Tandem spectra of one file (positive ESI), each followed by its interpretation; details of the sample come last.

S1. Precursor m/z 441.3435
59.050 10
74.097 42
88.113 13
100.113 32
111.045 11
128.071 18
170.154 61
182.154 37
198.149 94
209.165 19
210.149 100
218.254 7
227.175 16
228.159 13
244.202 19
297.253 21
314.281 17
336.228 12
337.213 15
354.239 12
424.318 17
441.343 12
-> C23H45N4O4+; most likely C23H44N4O4 as [M+H]+. No structure assigned. Observed at 313 s.
Assigned peaks: 59.050 C3H7O+; 74.097 C4H12N+; 88.113 C5H14N+; 100.113 C6H14N+; 111.045 C6H7O2+; 128.071 C6H10NO2+; 170.154 C10H20NO+; 182.154 C11H20NO+; 198.149 C11H20NO2+; 209.165 C12H21N2O+; 210.149 C12H20NO2+; 227.175 C12H23N2O2+; 228.159 C12H22NO3+; 244.202 C12H26N3O2+; 314.281 C17H36N3O2+; 424.318 C23H42N3O4+; 441.343 precursor

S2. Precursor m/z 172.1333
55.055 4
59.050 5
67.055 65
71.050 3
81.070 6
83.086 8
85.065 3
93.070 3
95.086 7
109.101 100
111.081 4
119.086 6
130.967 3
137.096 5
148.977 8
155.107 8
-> Composition C9H18NO2+; not identified further. Observed at 301 s.
Assigned peaks: 55.055 C4H7+; 59.050 C3H7O+; 67.055 C5H7+; 81.070 C6H9+; 83.086 C6H11+; 95.086 C7H11+; 109.101 C8H13+; 111.081 C7H11O+; 119.086 C9H11+; 137.096 C9H13O+; 155.107 C9H15O2+

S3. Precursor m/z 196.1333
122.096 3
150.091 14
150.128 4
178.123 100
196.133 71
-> Composition C11H18NO2+; not identified further. Possibly formed in the source. Observed at 315 s.
Assigned peaks: 150.091 C9H12NO+; 178.123 C11H16NO+; 196.133 precursor

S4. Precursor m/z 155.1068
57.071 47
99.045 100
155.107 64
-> C9H15O2+; most likely C9H14O2 as [M+H]+. No structure assigned. Observed at 298 s.
Assigned peaks: 57.071 C4H9+; 99.045 C5H7O2+; 155.107 precursor

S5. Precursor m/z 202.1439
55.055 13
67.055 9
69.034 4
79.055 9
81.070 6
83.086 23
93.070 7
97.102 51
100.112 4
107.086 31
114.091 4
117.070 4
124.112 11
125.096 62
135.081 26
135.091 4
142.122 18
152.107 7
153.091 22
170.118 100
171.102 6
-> C10H20NO3+; most likely C10H19NO3 as [M+H]+. No structure assigned. Likely class: Fatty Acyls. Observed at 289 s.
Assigned peaks: 55.055 C4H7+; 67.055 C5H7+; 69.034 C4H5O+; 79.055 C6H7+; 81.070 C6H9+; 83.086 C6H11+; 93.070 C7H9+; 97.102 C7H13+; 100.112 C6H14N+; 107.086 C8H11+; 124.112 C8H14N+; 125.096 C8H13O+; 135.081 C9H11O+; 142.122 C8H16NO+; 152.107 C9H14NO+; 153.091 C9H13O2+; 170.118 C9H16NO2+; 171.102 C9H15O3+
Ranked candidates for C10H19NO3 [M+H]+: methyl 9-amino-9-oxononanoate, COC(=O)CCCCCCCC(N)=O (0.42); 10-amino-10-oxodecanoic acid, NC(=O)CCCCCCCCC(=O)O (0.03); 8-amino-3,6-dimethyl-8-oxooctanoic acid, CC(CCC(C)CC(=O)O)CC(N)=O (0.03); other (0.52)

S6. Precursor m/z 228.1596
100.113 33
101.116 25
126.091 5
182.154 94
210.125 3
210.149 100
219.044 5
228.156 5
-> C12H22NO3+; most likely C12H21NO3 as [M+H]+. No structure assigned. Observed at 294 s.
Assigned peaks: 100.113 C6H14N+; 126.091 C7H12NO+; 182.154 C11H20NO+; 210.149 C12H20NO2+

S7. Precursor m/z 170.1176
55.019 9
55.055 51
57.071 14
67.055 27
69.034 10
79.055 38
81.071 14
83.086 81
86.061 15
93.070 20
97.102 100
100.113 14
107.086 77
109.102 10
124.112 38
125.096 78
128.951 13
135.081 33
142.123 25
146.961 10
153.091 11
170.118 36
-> Level 3: related to the [M+H-H2O]+ ion of Azelaic acid, O=C(O)CCCCCCCC(=O)O, with +HN -O (-0.9840 Da). Ion formula C9H16NO2+. Treat the relationship as a lead only. May be an in-source fragment of S5. Observed at 289 s.
Assigned peaks: 55.019 C3H3O+; 55.055 C4H7+; 67.055 C5H7+; 69.034 C4H5O+; 79.055 C6H7+; 81.071 C6H9+; 83.086 C6H11+; 86.061 C4H8NO+; 93.070 C7H9+; 97.102 C7H13+; 100.113 C6H14N+; 107.086 C8H11+; 124.112 C8H14N+; 125.096 C8H13O+; 135.081 C9H11O+; 170.118 precursor

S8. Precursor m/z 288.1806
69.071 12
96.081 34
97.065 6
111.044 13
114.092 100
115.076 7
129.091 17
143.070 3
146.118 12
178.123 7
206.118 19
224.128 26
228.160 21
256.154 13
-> C14H26NO5+; most likely C14H25NO5 as [M+H]+. No structure assigned. Likely class: Fatty Acyls. Observed at 326 s.
Assigned peaks: 69.071 C5H9+; 96.081 C6H10N+; 97.065 C6H9O+; 111.044 C6H7O2+; 114.092 C6H12NO+; 115.076 C6H11O2+; 129.091 C7H13O2+; 146.118 C7H16NO2+; 178.123 C11H16NO+; 206.118 C12H16NO2+; 224.128 C12H18NO3+; 228.160 C12H22NO3+; 256.154 C13H22NO4+
Ranked candidates for C14H25NO5 [M+H]+: COC(=O)CCCCCNC(=O)CCCCCC(=O)O (in silico) (0.10); COC(=O)CCCCCNC(=O)CCCCC(=O)OC (in silico) (0.05); other (0.85)

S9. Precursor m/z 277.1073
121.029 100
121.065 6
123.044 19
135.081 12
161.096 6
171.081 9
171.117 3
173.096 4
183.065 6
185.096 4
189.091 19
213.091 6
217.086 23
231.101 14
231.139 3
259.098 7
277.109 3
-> C15H17O5+; most likely C15H16O5 as [M+H]+. No structure assigned. Observed at 305 s.
Assigned peaks: 121.029 C7H5O2+; 121.065 C8H9O+; 123.044 C7H7O2+; 135.081 C9H11O+; 161.096 C11H13O+; 171.081 C12H11O+; 173.096 C12H13O+; 183.065 C9H11O4+; 189.091 C12H13O2+; 213.091 C14H13O2+; 217.086 C13H13O3+; 231.101 C14H15O3+; 259.098 C15H15O4+; 277.109 precursor

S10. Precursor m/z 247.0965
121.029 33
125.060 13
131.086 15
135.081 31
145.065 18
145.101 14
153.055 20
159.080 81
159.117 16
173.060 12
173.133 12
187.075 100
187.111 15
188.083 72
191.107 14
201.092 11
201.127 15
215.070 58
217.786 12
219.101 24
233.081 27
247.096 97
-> Composition C14H15O4+; not identified further. Observed at 324 s.
Assigned peaks: 121.029 C7H5O2+; 125.060 C7H9O2+; 131.086 C10H11+; 135.081 C9H11O+; 145.065 C10H9O+; 145.101 C11H13+; 153.055 C8H9O3+; 159.080 C11H11O+; 159.117 C12H15+; 173.060 C11H9O2+; 187.075 C12H11O2+; 188.083 C12H12O2+•; 191.107 C12H15O2+; 201.092 C13H13O2+; 215.070 C13H11O3+; 219.101 C13H15O3+; 233.081 C13H13O4+; 247.096 precursor

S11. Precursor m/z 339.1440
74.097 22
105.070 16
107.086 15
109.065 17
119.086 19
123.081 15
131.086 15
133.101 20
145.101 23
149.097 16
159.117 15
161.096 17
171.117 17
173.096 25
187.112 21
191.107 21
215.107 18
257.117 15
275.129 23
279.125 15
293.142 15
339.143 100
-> C17H23O7+; most likely C17H22O7 as [M+H]+. No structure assigned. Observed at 307 s.
Assigned peaks: 105.070 C8H9+; 107.086 C8H11+; 109.065 C7H9O+; 119.086 C9H11+; 123.081 C8H11O+; 131.086 C10H11+; 133.101 C10H13+; 145.101 C11H13+; 149.097 C10H13O+; 159.117 C12H15+; 161.096 C11H13O+; 171.117 C13H15+; 173.096 C12H13O+; 187.112 C13H15O+; 191.107 C12H15O2+; 215.107 C14H15O2+; 257.117 C16H17O3+; 275.129 C16H19O4+; 279.125 C15H19O5+; 339.143 precursor

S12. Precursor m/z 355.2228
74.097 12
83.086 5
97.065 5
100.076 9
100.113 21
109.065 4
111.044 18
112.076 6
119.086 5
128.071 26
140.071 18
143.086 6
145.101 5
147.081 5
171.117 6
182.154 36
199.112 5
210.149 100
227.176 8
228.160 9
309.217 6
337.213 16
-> Composition C18H31N2O5+; not identified further. Observed at 318 s.
Assigned peaks: 74.097 C4H12N+; 83.086 C6H11+; 97.065 C6H9O+; 100.076 C5H10NO+; 100.113 C6H14N+; 109.065 C7H9O+; 111.044 C6H7O2+; 112.076 C6H10NO+; 119.086 C9H11+; 128.071 C6H10NO2+; 140.071 C7H10NO2+; 143.086 C11H11+; 145.101 C11H13+; 147.081 C10H11O+; 171.117 C13H15+; 182.154 C11H20NO+; 210.149 C12H20NO2+; 227.176 C12H23N2O2+; 228.160 C12H22NO3+; 309.217 C17H29N2O3+; 337.213 C18H29N2O4+
Ranked candidates: O=C(O)CCCCC(=O)NCCCCCCNC(=O)CCCCC(=O)O as [M+H-H2O]+ (0.16); O=C1CCCCC(=O)OC(=O)CCCCC(=O)NCCCCCCN1 as [M+H]+ (in silico) (0.05); other (0.79)

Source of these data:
Source given for the study: environmental samples
Acquired on: Q Exactive HF
Preparation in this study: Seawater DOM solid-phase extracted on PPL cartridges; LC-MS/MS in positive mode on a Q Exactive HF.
Run details: setting: incubation experiment E3; method: LC-MS/MS positive mode, Q Exactive HF; material: seawater dissolved organic matter; extract: PPL solid-phase extraction
Dataset: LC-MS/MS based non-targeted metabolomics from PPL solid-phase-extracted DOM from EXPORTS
Tags: DOM, LC-MS/MS
